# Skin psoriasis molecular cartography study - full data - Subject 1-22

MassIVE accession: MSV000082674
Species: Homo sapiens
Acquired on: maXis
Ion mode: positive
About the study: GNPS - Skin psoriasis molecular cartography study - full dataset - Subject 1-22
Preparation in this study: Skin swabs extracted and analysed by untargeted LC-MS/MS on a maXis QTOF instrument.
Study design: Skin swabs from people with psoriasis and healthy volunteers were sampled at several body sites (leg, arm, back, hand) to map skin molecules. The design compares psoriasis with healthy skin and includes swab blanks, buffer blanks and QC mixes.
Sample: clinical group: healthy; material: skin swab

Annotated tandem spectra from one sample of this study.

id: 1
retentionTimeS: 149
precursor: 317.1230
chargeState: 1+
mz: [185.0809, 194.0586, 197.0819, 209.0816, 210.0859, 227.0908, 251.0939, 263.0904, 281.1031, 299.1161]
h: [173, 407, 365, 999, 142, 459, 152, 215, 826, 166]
Composition C14H21O8+; not identified further. Possibly formed in the source.
Fragment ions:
  281.1031 C14H17O6+ (2 H2O lost)
  263.0904 C14H15O5+ (3 H2O lost)
  227.0908 C11H15O5+ (C3H6O3 lost)
  209.0816 C11H13O4+ (C3H8O4 lost)
  197.0819 C10H13O4+ (C4H8O4 lost)
  194.0586 C10H10O4+•
  185.0809 C9H13O4+ (C5H8O4 lost)

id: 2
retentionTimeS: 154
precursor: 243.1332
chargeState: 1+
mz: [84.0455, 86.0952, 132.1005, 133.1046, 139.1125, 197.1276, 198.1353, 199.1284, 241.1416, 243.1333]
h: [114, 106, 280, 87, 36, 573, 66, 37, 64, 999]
Ion C11H19N2O4+, likely [M+H]+ of C11H18N2O4; structure open.
Fragment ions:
  243.1333 C11H19N2O4+ (precursor)
  197.1276 C10H17N2O2+ (CH2O2 lost)
  139.1125 C9H15O+ (C2H4N2O3 lost)
  86.0952 C5H12N+ (C6H7NO4 lost)
  84.0455 C4H6NO+ (C7H13NO3 lost)
Chance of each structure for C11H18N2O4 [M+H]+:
  0.38 Pyroglutamylleucine, CC(C)CC(NC(=O)C1CCC(=O)N1)C(=O)O
  0.07 2-[(5-oxopyrrolidine-2-carbonyl)amino]hexanoic acid, CCCCC(NC(=O)C1CCC(=O)N1)C(=O)O
  0.05 PyroglutamylIsoleucine, CCC(C)C(NC(=O)C1CCC(=O)N1)C(=O)O
  0.50 none of these

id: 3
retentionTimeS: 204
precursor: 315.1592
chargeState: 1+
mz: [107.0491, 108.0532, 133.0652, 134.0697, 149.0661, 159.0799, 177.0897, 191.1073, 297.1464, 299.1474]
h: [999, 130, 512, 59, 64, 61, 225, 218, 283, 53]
Composition C19H23O4+; not identified further. Possibly formed in the source.
Fragment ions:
  297.1464 C19H21O3+ (H2O lost)
  191.1073 C12H15O2+ (C7H8O2 lost)
  177.0897 C11H13O2+ (C8H10O2 lost)
  159.0799 C11H11O+ (C8H12O3 lost)
  133.0652 C9H9O+ (C10H14O3 lost)
  107.0491 C7H7O+

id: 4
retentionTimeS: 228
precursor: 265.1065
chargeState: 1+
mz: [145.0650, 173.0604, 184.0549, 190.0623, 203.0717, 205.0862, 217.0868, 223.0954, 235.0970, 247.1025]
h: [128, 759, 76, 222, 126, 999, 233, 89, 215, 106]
Composition C14H17O5+; not identified further.
Fragment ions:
  235.0970 C13H15O4+ (CH2O lost)
  223.0954 C12H15O4+ (C2H2O lost)
  217.0868 C13H13O3+ (CH4O2 lost)
  205.0862 C12H13O3+ (C2H4O2 lost)
  203.0717 C12H11O3+ (C2H6O2 lost)
  190.0623 C11H10O3+•
  173.0604 C11H9O2+ (C3H8O3 lost)
  145.0650 C10H9O+ (C4H8O4 lost)

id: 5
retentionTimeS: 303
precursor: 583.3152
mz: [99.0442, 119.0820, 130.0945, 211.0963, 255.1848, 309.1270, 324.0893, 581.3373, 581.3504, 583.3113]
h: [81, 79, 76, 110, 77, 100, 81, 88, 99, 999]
No confident match or formula.

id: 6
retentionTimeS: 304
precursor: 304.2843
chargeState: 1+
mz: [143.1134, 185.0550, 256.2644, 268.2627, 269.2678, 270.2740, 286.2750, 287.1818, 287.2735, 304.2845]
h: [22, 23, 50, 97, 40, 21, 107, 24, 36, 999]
Composition C17H38NO3+; not identified further.
Fragment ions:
  304.2845 C17H38NO3+ (precursor)
  286.2750 C17H36NO2+ (H2O lost)
  268.2627 C17H34NO+ (2 H2O lost)
  256.2644 C16H34NO+ (CH4O2 lost)

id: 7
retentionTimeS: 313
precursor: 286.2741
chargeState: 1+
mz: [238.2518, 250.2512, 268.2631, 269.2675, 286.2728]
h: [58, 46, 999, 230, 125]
Composition C17H36NO2+; not identified further.
Fragment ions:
  286.2728 C17H36NO2+ (precursor)
  268.2631 C17H34NO+ (H2O lost)
  250.2512 C17H32N+ (2 H2O lost)
  238.2518 C16H32N+ (CH4O2 lost)

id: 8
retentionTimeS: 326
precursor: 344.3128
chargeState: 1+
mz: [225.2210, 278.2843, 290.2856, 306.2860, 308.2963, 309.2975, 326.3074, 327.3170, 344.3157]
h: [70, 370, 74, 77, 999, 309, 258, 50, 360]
Ion C20H42NO3+, likely [M+H]+ of C20H41NO3; structure open.
Fragment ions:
  344.3157 C20H42NO3+ (precursor)
  326.3074 C20H40NO2+ (H2O lost)
  308.2963 C20H38NO+ (2 H2O lost)
  290.2856 C20H36N+ (3 H2O lost)
  278.2843 C19H36N+ (CH6O3 lost)
  225.2210 C15H29O+ (C5H13NO2 lost)

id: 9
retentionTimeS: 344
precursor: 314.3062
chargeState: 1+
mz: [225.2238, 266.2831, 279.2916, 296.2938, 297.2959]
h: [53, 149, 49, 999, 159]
Ion C19H40NO2+, likely [M+H]+ of C19H39NO2; structure open.
Fragment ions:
  296.2938 C19H38NO+ (H2O lost)
  266.2831 C18H36N+ (CH4O2 lost)

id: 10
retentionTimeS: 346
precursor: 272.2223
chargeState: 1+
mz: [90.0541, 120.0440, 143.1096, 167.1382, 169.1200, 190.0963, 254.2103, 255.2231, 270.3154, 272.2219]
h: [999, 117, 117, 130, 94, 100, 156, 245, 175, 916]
Ion C15H30NO3+, likely [M+H]+ of C15H29NO3; structure open.
Fragment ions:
  272.2219 C15H30NO3+ (precursor)
  254.2103 C15H28NO2+ (H2O lost)
  90.0541 C3H8NO2+ (C12H22O lost)
Chance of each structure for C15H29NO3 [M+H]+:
  0.38 N-Dodecanoyl-N-methylglycine, CCCCCCCCCCCC(=O)N(C)CC(=O)O
  0.62 none of these

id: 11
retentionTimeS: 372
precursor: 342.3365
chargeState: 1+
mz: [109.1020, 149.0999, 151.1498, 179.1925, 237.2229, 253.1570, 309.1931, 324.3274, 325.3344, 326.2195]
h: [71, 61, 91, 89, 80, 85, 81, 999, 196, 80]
Composition C21H44NO2+; not identified further.
Fragment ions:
  324.3274 C21H42NO+ (H2O lost)
  109.1020 C8H13+

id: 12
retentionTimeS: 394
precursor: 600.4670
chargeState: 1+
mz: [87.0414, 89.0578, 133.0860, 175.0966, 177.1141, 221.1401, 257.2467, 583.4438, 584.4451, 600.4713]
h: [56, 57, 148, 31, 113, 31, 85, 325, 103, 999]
Composition C30H66NO10+; not identified further. Likely class: Organooxygen compounds.
Fragment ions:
  600.4713 C30H66NO10+ (precursor)
  583.4438 C30H63O10+ (NH3 lost)
  257.2467 C16H33O2+
  177.1141 C11H15NO+•
  175.0966 C8H15O4+
  133.0860 C6H13O3+
